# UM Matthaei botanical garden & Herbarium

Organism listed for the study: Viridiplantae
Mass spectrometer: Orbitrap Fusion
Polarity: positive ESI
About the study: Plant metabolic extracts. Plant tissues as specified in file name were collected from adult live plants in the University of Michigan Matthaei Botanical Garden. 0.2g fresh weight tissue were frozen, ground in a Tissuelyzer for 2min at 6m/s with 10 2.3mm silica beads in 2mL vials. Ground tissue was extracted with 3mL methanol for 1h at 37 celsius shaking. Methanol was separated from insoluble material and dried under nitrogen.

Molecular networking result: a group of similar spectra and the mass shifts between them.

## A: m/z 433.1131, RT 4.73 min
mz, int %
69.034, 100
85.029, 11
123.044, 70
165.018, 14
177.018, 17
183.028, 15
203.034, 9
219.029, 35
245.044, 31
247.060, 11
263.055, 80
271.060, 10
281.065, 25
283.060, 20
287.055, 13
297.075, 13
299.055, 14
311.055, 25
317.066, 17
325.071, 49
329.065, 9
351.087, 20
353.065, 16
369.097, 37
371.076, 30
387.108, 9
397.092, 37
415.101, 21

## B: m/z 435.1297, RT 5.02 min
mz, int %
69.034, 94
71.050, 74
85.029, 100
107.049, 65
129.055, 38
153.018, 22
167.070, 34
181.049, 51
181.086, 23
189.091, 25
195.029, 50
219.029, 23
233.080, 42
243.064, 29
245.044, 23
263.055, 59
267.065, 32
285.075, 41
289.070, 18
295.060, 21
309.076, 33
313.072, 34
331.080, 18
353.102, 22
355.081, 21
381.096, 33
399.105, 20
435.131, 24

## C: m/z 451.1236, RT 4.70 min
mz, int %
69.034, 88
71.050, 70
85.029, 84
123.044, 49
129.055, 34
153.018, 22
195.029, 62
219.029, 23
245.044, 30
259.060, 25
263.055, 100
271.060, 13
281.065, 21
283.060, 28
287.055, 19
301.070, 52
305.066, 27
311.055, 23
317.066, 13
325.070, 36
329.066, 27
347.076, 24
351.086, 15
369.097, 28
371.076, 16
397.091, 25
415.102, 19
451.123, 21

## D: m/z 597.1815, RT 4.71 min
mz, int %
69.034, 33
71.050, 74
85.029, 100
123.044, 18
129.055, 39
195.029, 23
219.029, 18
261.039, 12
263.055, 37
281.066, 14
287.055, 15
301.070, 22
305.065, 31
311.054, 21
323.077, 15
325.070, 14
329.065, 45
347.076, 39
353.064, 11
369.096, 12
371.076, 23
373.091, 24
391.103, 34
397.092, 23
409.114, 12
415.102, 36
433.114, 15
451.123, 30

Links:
C - A: 18.010 (+H2O)
C - B: 15.994 (+O)
D - C: 146.058 (+C6H10O4)

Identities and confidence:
C: Fragments: 263.055 C13H11O6+, 85.029 C4H5O2+, 69.034 C4H5O+. Formula C21H22O11, ion [M+H]+. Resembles Astilbin (CC1OC(OC2C(=O)c3c(O)cc(O)cc3OC2c2ccc(O)c(O)c2)C(O)C(O)C1O) but not peak for peak; possibly an isomer. Belongs to Flavonoids. Co-elutes with D, which gives this ion as a fragment: possibly formed in the source.
A: Composition C21H21O10+; not identified further. Class: Flavonoids. May be an in-source fragment of D.
B: Fragments: 107.049 C7H7O+, 85.029 C4H5O2+, 71.050 C4H7O+, 69.034 C4H5O+. Ion C21H23O10+, likely [M+H]+ of C21H22O10; structure open. Class: Flavonoids. Estimated probability 0.86.
D: Ion C27H33O15+, likely [M+H]+ of C27H32O15; structure open. Class: Flavonoids.
